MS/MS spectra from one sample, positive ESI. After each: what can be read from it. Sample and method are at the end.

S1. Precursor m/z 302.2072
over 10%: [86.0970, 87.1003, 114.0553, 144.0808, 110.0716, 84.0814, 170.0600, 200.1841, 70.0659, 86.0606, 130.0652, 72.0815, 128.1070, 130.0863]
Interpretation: Ion C14H28N3O4+, likely [M+H]+ of C14H27N3O4; structure open. It comes off at 427 s.
Annotated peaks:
- 70.0659 C4H8N+
- 72.0815 C4H10N+
- 84.0814 C5H10N+
- 86.0606 C4H8NO+
- 86.0970 C5H12N+
- 110.0716 C5H8N3+
- 114.0553 C5H8NO2+
- 128.1070 C7H14NO+
- 130.0652 C9H8N+
- 130.0863 C6H12NO2+
- 144.0808 C10H10N+

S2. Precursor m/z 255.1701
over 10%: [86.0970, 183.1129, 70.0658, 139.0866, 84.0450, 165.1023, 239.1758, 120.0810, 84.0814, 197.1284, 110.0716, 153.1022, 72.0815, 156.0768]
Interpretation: Composition C13H23N2O3+; not identified further. This ion alone may not settle the call. It comes off at 462 s.
Annotated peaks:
- 70.0658 C4H8N+
- 72.0815 C4H10N+
- 84.0450 C4H6NO+
- 84.0814 C5H10N+
- 86.0970 C5H12N+
- 120.0810 C8H10N+
- 139.0866 C7H11N2O+
- 153.1022 C8H13N2O+
- 165.1023 C9H13N2O+ (C4H10O2 lost)
- 183.1129 C9H15N2O2+ (C4H8O lost)
- 197.1284 C10H17N2O2+ (C3H6O lost)

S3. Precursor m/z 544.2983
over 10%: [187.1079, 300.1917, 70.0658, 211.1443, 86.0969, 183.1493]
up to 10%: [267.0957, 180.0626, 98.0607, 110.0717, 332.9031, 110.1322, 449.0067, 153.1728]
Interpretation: Ion C24H42N5O9+, likely [M+H]+ of C24H41N5O9; structure open. It comes off at 391 s.
Annotated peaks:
- 70.0658 C4H8N+
- 86.0969 C5H12N+
- 183.1493 C10H19N2O+
- 187.1079 C8H15N2O3+
- 211.1443 C11H19N2O2+
- 300.1917 C14H26N3O4+

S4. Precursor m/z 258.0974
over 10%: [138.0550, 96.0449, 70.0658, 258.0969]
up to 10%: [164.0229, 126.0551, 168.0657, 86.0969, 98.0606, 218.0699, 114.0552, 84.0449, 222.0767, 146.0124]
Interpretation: Composition C11H16NO6+; not identified further. It comes off at 385 s.
Annotated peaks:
- 70.0658 C4H8N+
- 86.0969 C5H12N+
- 96.0449 C5H6NO+
- 98.0606 C5H8NO+
- 126.0551 C6H8NO2+
- 138.0550 C7H8NO2+
- 168.0657 C8H10NO3+ (C3H6O3 lost)
- 258.0969 precursor
Ranked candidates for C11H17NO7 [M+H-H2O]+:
- 0.25 C=CC(=O)N(C(C)=O)C1C(O)OC(CO)C(O)C1O
- 0.03 CC(O)=NC1C2OCC(O2)C(O)C1OC(C)C(=O)O
- 0.72 none of these

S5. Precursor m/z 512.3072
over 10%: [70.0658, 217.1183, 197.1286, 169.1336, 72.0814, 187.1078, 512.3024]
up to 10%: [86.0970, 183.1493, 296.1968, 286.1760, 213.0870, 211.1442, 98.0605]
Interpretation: Ion C24H42N5O7+, likely [M+H]+ of C24H41N5O7; structure open. It comes off at 461 s.
Annotated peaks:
- 70.0658 C4H8N+
- 72.0814 C4H10N+
- 86.0970 C5H12N+
- 98.0605 C5H8NO+
- 169.1336 C9H17N2O+
- 183.1493 C10H19N2O+
- 187.1078 C8H15N2O3+
- 197.1286 C10H17N2O2+
- 211.1442 C11H19N2O2+
- 213.0870 C9H13N2O4+
- 217.1183 C9H17N2O4+
- 286.1760 C13H24N3O4+
- 296.1968 C15H26N3O3+
- 512.3024 precursor

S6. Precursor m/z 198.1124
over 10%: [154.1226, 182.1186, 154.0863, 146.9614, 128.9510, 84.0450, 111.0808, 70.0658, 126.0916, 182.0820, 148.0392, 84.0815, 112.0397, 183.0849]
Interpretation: Composition C10H16NO3+; not identified further. It comes off at 388 s.
Annotated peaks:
- 70.0658 C4H8N+
- 84.0450 C4H6NO+
- 84.0815 C5H10N+
- 111.0808 C7H11O+ (C3H5NO2 lost)
- 112.0397 C5H6NO2+ (C5H10O lost)
- 126.0916 C7H12NO+ (C3H4O2 lost)
- 154.0863 C8H12NO2+ (C2H4O lost)
- 154.1226 C9H16NO+ (CO2 lost)
- 182.0820 C9H12NO3+ (CH4 lost)

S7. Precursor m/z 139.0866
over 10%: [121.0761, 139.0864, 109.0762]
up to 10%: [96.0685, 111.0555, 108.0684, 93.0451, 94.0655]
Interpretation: Ion C7H11N2O+, likely [M+H]+ of C7H10N2O; structure open. It comes off at 449 s.
Annotated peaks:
- 109.0762 C6H9N2+ (CH2O lost)
- 111.0555 C5H7N2O+ (C2H4 lost)
- 121.0761 C7H9N2+ (H2O lost)
- 139.0864 precursor
Ranked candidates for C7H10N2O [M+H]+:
- 0.30 2-(3-methylpyrazin-2-yl)ethanol, Cc1nccnc1CCO
- 0.21 2-(6-methylpyrazin-2-yl)ethanol, Cc1cncc(CCO)n1
- 0.05 2-(5-methylpyrazin-2-yl)ethanol, Cc1cnc(CCO)cn1
- 0.03 3-(2-methyl-1H-imidazol-5-yl)prop-2-en-1-ol, Cc1ncc(C=CCO)[nH]1
- 0.41 none of these

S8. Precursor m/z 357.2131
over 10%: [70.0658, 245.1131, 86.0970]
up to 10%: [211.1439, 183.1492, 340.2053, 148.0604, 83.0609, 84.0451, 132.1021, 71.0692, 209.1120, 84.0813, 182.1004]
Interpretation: Ion C16H29N4O5+, likely [M+H]+ of C16H28N4O5; structure open. It comes off at 418 s.
Annotated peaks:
- 70.0658 C4H8N+
- 86.0970 C5H12N+
- 183.1492 C10H19N2O+
- 211.1439 C11H19N2O2+
- 245.1131 C10H17N2O5+

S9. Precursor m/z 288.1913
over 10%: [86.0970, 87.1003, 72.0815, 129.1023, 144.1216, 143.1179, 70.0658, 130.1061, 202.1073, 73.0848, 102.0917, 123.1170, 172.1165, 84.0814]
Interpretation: Ion C13H26N3O4+, likely [M+H]+ of C13H25N3O4; structure open. It comes off at 462 s.
Annotated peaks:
- 70.0658 C4H8N+
- 72.0815 C4H10N+
- 84.0814 C5H10N+
- 86.0970 C5H12N+
- 102.0917 C5H12NO+
- 123.1170 C9H15+
- 129.1023 C6H13N2O+
- 143.1179 C7H15N2O+
- 202.1073 C9H16NO4+ (C4H10N2 lost)
Ranked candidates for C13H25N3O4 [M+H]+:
- 0.05 Leu-Gly-Val, CC(C)CC(N)C(=O)NCC(=O)NC(C(=O)O)C(C)C
- 0.04 Gly-Val-Ile, CCC(C)C(NC(=O)C(NC(=O)CN)C(C)C)C(=O)O
- 0.04 Gly-Ile-Val, CCC(C)C(NC(=O)CN)C(=O)NC(C(=O)O)C(C)C
- 0.87 none of these

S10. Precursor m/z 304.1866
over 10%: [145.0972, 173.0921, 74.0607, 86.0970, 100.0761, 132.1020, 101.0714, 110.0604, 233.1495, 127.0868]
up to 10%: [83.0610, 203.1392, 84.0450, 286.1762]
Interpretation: Ion C13H26N3O5+, likely [M+H]+ of C13H25N3O5; structure open. It comes off at 400 s.
Annotated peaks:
- 74.0607 C3H8NO+
- 83.0610 C4H7N2+
- 84.0450 C4H6NO+
- 86.0970 C5H12N+
- 100.0761 C5H10NO+
- 101.0714 C4H9N2O+
- 110.0604 C6H8NO+
- 127.0868 C6H11N2O+
- 132.1020 C6H14NO2+
- 145.0972 C6H13N2O2+
- 173.0921 C7H13N2O3+
- 203.1392 C9H19N2O3+
- 233.1495 C10H21N2O4+ (C3H5NO lost)
- 286.1762 C13H24N3O4+ (H2O lost)
Ranked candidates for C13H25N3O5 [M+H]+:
- 0.11 Ala-Thr-Leu, CC(C)CC(NC(=O)C(NC(=O)C(C)N)C(C)O)C(=O)O
- 0.06 Thr-Ala-Leu, CC(C)CC(NC(=O)C(C)NC(=O)C(N)C(C)O)C(=O)O
- 0.04 Ala-Thr-Ile, CCC(C)C(NC(=O)C(NC(=O)C(C)N)C(C)O)C(=O)O
- 0.79 none of these

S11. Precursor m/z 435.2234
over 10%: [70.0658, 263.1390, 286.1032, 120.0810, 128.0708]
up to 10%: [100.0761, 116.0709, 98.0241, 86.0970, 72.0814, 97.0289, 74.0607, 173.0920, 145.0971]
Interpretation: Ion C21H31N4O6+, likely [M+H]+ of C21H30N4O6; structure open. It comes off at 474 s.
Annotated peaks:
- 70.0658 C4H8N+
- 72.0814 C4H10N+
- 74.0607 C3H8NO+
- 86.0970 C5H12N+
- 97.0289 C5H5O2+
- 98.0241 C4H4NO2+
- 100.0761 C5H10NO+
- 116.0709 C5H10NO2+
- 120.0810 C8H10N+
- 128.0708 C6H10NO2+
- 145.0971 C6H13N2O2+
- 173.0920 C7H13N2O3+
- 263.1390 C14H19N2O3+
- 286.1032 C11H16N3O6+

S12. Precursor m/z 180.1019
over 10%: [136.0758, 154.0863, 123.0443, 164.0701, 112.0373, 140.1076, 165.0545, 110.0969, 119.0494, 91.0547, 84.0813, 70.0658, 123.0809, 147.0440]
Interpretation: Composition C10H14NO2+; not identified further. It comes off at 394 s.
Annotated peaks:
- 70.0658 C4H8N+
- 84.0813 C5H10N+ (C5H4O2 lost)
- 91.0547 C7H7+ (C3H7NO2 lost)
- 110.0969 C7H12N+ (C3H2O2 lost)
- 119.0494 C8H7O+ (C2H7NO lost)
- 123.0443 C7H7O2+ (C3H7N lost)
- 123.0809 C8H11O+ (C2H3NO lost)
- 136.0758 C8H10NO+ (C2H4O lost)
- 154.0863 C8H12NO2+ (C2H2 lost)
- 164.0701 C9H10NO2+ (CH4 lost)

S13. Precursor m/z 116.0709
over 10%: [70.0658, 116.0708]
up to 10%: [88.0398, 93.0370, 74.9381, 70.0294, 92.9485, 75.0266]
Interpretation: Composition C5H10NO2+; not identified further. Possibly formed in the source. It comes off at 424 s.
Annotated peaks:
- 70.0658 C4H8N+ (CH2O2 lost)
- 88.0398 C3H6NO2+ (C2H4 lost)
- 116.0708 precursor

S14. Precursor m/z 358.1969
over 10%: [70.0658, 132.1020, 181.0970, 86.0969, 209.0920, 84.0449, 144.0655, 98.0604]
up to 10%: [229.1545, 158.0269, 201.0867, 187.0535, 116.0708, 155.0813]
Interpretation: Ion C16H28N3O6+, likely [M+H]+ of C16H27N3O6; structure open. It comes off at 454 s.
Annotated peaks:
- 70.0658 C4H8N+
- 84.0449 C4H6NO+
- 86.0969 C5H12N+
- 98.0604 C5H8NO+
- 116.0708 C5H10NO2+
- 132.1020 C6H14NO2+
- 144.0655 C6H10NO3+
- 155.0813 C7H11N2O2+
- 181.0970 C9H13N2O2+
- 201.0867 C8H13N2O4+
- 209.0920 C10H13N2O3+
- 229.1545 C11H21N2O3+
Ranked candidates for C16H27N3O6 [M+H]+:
- 0.15 Glu-Pro-Ile, CCC(C)C(NC(=O)C1CCCN1C(=O)C(N)CCC(=O)O)C(=O)O
- 0.08 Glu-Pro-Leu, CC(C)CC(NC(=O)C1CCCN1C(=O)C(N)CCC(=O)O)C(=O)O
- 0.06 Glu-Ile-Pro, CCC(C)C(NC(=O)C(N)CCC(=O)O)C(=O)N1CCCC1C(=O)O
- 0.71 none of these

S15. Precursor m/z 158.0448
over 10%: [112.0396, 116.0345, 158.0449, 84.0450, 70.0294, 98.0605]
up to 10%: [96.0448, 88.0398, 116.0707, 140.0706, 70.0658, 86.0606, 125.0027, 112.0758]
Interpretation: Composition C6H8NO4+; not identified further. It comes off at 395 s.
Annotated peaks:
- 70.0294 C3H4NO+ (C3H4O3 lost)
- 84.0450 C4H6NO+ (C2H2O3 lost)
- 88.0398 C3H6NO2+ (C3H2O2 lost)
- 96.0448 C5H6NO+ (CH2O3 lost)
- 112.0396 C5H6NO2+ (CH2O2 lost)
- 116.0345 C4H6NO3+ (C2H2O lost)
- 158.0449 precursor
Ranked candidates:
- 0.08 3-hydroxy-2-(2-oxopropanoylamino)propanoic acid, CC(=O)C(=O)NC(CO)C(=O)O as [M+H-H2O]+
- 0.08 2-(ethynylamino)butanedioic acid, C#CNC(CC(=O)O)C(=O)O as [M+H]+
- 0.04 Clavam-2-carboxylate, O=C(O)C1CN2C(=O)CC2O1 as [M+H]+
- 0.80 none of these

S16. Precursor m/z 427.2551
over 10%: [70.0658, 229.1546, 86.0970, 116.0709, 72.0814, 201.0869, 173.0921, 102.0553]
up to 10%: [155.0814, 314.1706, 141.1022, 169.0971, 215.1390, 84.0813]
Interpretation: Ion C20H35N4O6+, likely [M+H]+ of C20H34N4O6; structure open. It comes off at 466 s.
Annotated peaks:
- 70.0658 C4H8N+
- 72.0814 C4H10N+
- 84.0813 C5H10N+
- 86.0970 C5H12N+
- 102.0553 C4H8NO2+
- 116.0709 C5H10NO2+
- 141.1022 C7H13N2O+
- 155.0814 C7H11N2O2+
- 169.0971 C8H13N2O2+
- 173.0921 C7H13N2O3+
- 201.0869 C8H13N2O4+
- 215.1390 C10H19N2O3+
- 229.1546 C11H21N2O3+
- 314.1706 C14H24N3O5+

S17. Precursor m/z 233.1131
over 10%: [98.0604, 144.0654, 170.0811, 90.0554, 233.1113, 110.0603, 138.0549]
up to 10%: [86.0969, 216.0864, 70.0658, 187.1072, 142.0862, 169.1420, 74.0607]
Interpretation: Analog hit: Gamma-Glutamylalanine | CC(NC(=O)CCC(N)C(=O)O)C(=O)O | [M+H]+ | delta +14.0157 | +CH2. 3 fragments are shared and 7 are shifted. That gives C9H16N2O5 ([M+H]+). The scaffold is a hypothesis. It comes off at 479 s.
Annotated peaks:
- 70.0658 C4H8N+
- 90.0554 C3H8NO2+
- 98.0604 C5H8NO+
- 110.0603 C6H8NO+
- 142.0862 C7H12NO2+ (C2H5NO3 lost)
- 144.0654 C6H10NO3+ (C3H7NO2 lost)
- 170.0811 C8H12NO3+ (CH5NO2 lost)
- 187.1072 C8H15N2O3+ (CH2O2 lost)
- 216.0864 C9H14NO5+ (NH3 lost)
- 233.1113 precursor

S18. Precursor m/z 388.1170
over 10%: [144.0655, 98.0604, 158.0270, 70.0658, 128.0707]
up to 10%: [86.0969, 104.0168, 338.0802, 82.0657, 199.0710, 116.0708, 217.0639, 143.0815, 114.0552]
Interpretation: Ion C15H22N3O7S+, likely [M+H]+ of C15H21N3O7S; structure open. It comes off at 440 s.
Annotated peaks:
- 70.0658 C4H8N+
- 86.0969 C5H12N+
- 98.0604 C5H8NO+
- 104.0168 C3H6NOS+
- 128.0707 C6H10NO2+
- 144.0655 C6H10NO3+
- 158.0270 C6H8NO2S+
- 338.0802 C14H16N3O5S+ (CH6O2 lost)

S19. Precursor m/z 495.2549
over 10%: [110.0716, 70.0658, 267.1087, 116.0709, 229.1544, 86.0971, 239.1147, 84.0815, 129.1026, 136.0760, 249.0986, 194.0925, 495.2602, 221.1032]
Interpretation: Ion C22H35N6O7+, likely [M+H]+ of C22H34N6O7; structure open. It comes off at 434 s.
Annotated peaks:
- 70.0658 C4H8N+
- 84.0815 C5H10N+
- 86.0971 C5H12N+
- 110.0716 C5H8N3+
- 116.0709 C5H10NO2+
- 129.1026 C6H13N2O+
- 136.0760 C8H10NO+
- 194.0925 C9H12N3O2+
- 229.1544 C11H21N2O3+
- 239.1147 C10H15N4O3+
- 249.0986 C11H13N4O3+
- 267.1087 C11H15N4O4+
- 495.2602 precursor

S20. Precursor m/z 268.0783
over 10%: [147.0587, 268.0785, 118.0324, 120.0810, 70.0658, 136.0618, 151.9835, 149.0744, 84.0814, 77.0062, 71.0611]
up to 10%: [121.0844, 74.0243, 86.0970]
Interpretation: Ion C8H18N3O3S2+, likely [M+H]+ of C8H17N3O3S2; structure open. It comes off at 438 s.
Annotated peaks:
- 70.0658 C4H8N+
- 71.0611 C3H7N2+
- 74.0243 C2H4NO2+
- 77.0062 C2H5OS+
- 84.0814 C5H10N+
- 86.0970 C5H12N+
- 118.0324 C4H8NOS+
- 120.0810 C8H10N+
- 147.0587 C5H11N2OS+
- 149.0744 C5H13N2OS+
- 151.9835 C3H6NO2S2+
- 268.0785 precursor
Ranked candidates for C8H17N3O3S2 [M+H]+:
- 0.21 NCCC(=O)NCCSSCC(N)C(=O)O (in silico)
- 0.79 none of these

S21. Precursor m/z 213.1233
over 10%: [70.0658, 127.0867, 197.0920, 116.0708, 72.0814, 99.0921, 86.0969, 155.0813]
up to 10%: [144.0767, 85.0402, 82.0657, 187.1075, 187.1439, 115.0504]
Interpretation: Composition C10H17N2O3+; not identified further. Likely class: Carboxylic acids and derivatives. It comes off at 436 s.
Annotated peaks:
- 70.0658 C4H8N+
- 72.0814 C4H10N+
- 82.0657 C5H8N+
- 85.0402 C3H5N2O+
- 86.0969 C5H12N+
- 99.0921 C5H11N2+
- 115.0504 C4H7N2O2+ (C6H10O lost)
- 116.0708 C5H10NO2+ (C5H7NO lost)
- 127.0867 C6H11N2O+ (C4H6O2 lost)
- 155.0813 C7H11N2O2+ (C3H6O lost)
- 187.1075 C8H15N2O3+ (C2H2 lost)
- 197.0920 C9H13N2O3+ (CH4 lost)

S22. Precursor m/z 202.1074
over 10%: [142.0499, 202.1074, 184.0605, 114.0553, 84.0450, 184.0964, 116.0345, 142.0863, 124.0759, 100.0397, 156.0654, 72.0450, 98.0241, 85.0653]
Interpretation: Composition C9H16NO4+; not identified further. It comes off at 388 s.
Annotated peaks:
- 72.0450 C3H6NO+
- 84.0450 C4H6NO+
- 85.0653 C5H9O+
- 98.0241 C4H4NO2+
- 100.0397 C4H6NO2+
- 114.0553 C5H8NO2+ (C4H8O2 lost)
- 116.0345 C4H6NO3+ (C5H10O lost)
- 124.0759 C7H10NO+ (C2H6O3 lost)
- 142.0499 C6H8NO3+ (C3H8O lost)
- 142.0863 C7H12NO2+ (C2H4O2 lost)
- 156.0654 C7H10NO3+ (C2H6O lost)
- 184.0964 C9H14NO3+ (H2O lost)
- 202.1074 precursor
Ranked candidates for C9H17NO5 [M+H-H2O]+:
- 0.22 pantothenic acid, CC(C)(CO)C(O)C(=O)NCCC(=O)O
- 0.78 none of these

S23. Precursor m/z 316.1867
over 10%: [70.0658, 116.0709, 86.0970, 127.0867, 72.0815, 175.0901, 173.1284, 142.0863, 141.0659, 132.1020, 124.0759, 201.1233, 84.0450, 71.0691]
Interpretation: Ion C14H26N3O5+, likely [M+H]+ of C14H25N3O5; structure open. It comes off at 438 s.
Annotated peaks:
- 70.0658 C4H8N+
- 72.0815 C4H10N+
- 84.0450 C4H6NO+
- 86.0970 C5H12N+
- 116.0709 C5H10NO2+
- 124.0759 C7H10NO+
- 127.0867 C6H11N2O+
- 132.1020 C6H14NO2+
- 141.0659 C6H9N2O2+
- 142.0863 C7H12NO2+
- 173.1284 C8H17N2O2+
- 201.1233 C9H17N2O3+
Ranked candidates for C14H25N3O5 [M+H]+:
- 0.07 Pro-Ser-Ile, CCC(C)C(NC(=O)C(CO)NC(=O)C1CCCN1)C(=O)O
- 0.06 Ser-Leu-Pro, CC(C)CC(NC(=O)C(N)CO)C(=O)N1CCCC1C(=O)O
- 0.04 Ser-Ile-Pro, CCC(C)C(NC(=O)C(N)CO)C(=O)N1CCCC1C(=O)O
- 0.83 none of these

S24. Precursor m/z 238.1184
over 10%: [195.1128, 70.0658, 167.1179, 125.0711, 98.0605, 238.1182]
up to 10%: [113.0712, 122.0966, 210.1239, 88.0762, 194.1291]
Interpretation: Composition C11H16N3O3+; not identified further. It comes off at 417 s.
Annotated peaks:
- 70.0658 C4H8N+
- 98.0605 C5H8NO+
- 125.0711 C6H9N2O+
- 167.1179 C9H15N2O+ (C2HNO2 lost)
- 195.1128 C10H15N2O2+ (HNCO lost)
- 238.1182 precursor

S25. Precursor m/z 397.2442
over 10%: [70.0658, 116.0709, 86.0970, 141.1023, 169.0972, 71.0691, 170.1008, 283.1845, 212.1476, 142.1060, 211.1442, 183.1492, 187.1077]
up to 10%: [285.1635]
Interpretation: Ion C19H33N4O5+, likely [M+H]+ of C19H32N4O5; structure open. Likely class: Polypeptides. It comes off at 463 s.
Annotated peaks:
- 70.0658 C4H8N+
- 86.0970 C5H12N+
- 116.0709 C5H10NO2+
- 141.1023 C7H13N2O+
- 169.0972 C8H13N2O2+
- 183.1492 C10H19N2O+
- 187.1077 C8H15N2O3+
- 211.1442 C11H19N2O2+

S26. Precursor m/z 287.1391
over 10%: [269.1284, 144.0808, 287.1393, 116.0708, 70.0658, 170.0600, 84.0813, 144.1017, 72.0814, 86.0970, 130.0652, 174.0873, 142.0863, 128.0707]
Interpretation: Ion C16H19N2O3+, likely [M+H]+ of C16H18N2O3; structure open. It comes off at 473 s.
Annotated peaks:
- 70.0658 C4H8N+
- 72.0814 C4H10N+
- 84.0813 C5H10N+
- 86.0970 C5H12N+
- 116.0708 C5H10NO2+
- 128.0707 C6H10NO2+
- 130.0652 C9H8N+
- 142.0863 C7H12NO2+
- 144.0808 C10H10N+
- 144.1017 C7H14NO2+
- 170.0600 C11H8NO+
- 269.1284 C16H17N2O2+ (H2O lost)
- 287.1393 precursor

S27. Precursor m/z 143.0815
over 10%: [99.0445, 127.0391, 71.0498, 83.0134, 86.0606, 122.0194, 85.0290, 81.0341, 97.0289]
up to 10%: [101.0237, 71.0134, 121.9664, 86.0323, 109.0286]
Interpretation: Composition C6H11N2O2+; not identified further. It comes off at 396 s.
Annotated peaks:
- 71.0134 C3H3O2+ (C3H8N2 lost)
- 71.0498 C4H7O+ (C2H4N2O lost)
- 81.0341 C5H5O+ (CH6N2O lost)
- 83.0134 C4H3O2+ (C2H8N2 lost)
- 85.0290 C4H5O2+ (C2H6N2 lost)
- 86.0606 C4H8NO+ (C2H3NO lost)
- 97.0289 C5H5O2+ (CH6N2 lost)
- 99.0445 C5H7O2+ (CH4N2 lost)

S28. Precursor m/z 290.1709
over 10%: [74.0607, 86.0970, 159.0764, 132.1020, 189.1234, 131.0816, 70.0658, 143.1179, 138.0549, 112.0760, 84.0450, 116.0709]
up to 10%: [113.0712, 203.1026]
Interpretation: Ion C12H24N3O5+, likely [M+H]+ of C12H23N3O5; structure open. It comes off at 398 s.
Annotated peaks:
- 70.0658 C4H8N+
- 74.0607 C3H8NO+
- 84.0450 C4H6NO+
- 86.0970 C5H12N+
- 112.0760 C6H10NO+
- 113.0712 C5H9N2O+
- 116.0709 C5H10NO2+
- 131.0816 C5H11N2O2+
- 132.1020 C6H14NO2+
- 138.0549 C7H8NO2+
- 143.1179 C7H15N2O+
- 159.0764 C6H11N2O3+
- 189.1234 C8H17N2O3+
- 203.1026 C8H15N2O4+ (C4H9NO lost)
Ranked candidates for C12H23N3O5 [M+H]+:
- 0.29 Thr-Gly-Leu, CC(C)CC(NC(=O)CNC(=O)C(N)C(C)O)C(=O)O
- 0.13 Thr-Gly-Ile, CCC(C)C(NC(=O)CNC(=O)C(N)C(C)O)C(=O)O
- 0.58 none of these

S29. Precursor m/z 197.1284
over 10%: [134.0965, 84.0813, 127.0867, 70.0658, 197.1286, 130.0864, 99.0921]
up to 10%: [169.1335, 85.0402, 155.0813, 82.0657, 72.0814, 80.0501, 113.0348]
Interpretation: Composition C10H17N2O2+; not identified further. It comes off at 416 s.
Annotated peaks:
- 70.0658 C4H8N+
- 82.0657 C5H8N+
- 84.0813 C5H10N+
- 85.0402 C3H5N2O+
- 99.0921 C5H11N2+ (C5H6O2 lost)
- 127.0867 C6H11N2O+ (C4H6O lost)
- 130.0864 C6H12NO2+ (C4H5N lost)
- 134.0965 C9H12N+ (CH5NO2 lost)
- 155.0813 C7H11N2O2+ (C3H6 lost)
- 169.1335 C9H17N2O+ (CO lost)
- 197.1286 precursor

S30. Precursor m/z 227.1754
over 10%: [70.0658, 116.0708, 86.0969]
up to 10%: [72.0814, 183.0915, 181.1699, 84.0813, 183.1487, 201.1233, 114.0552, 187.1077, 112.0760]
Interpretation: Composition C12H23N2O2+; not identified further. It comes off at 473 s.
Annotated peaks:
- 70.0658 C4H8N+
- 72.0814 C4H10N+
- 86.0969 C5H12N+
- 116.0708 C5H10NO2+

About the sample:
Species: Streptomyces clavuligerus
Mass spectrometer: Q Exactive
Extract: methanol
Genotype: nocE overexpression
Title: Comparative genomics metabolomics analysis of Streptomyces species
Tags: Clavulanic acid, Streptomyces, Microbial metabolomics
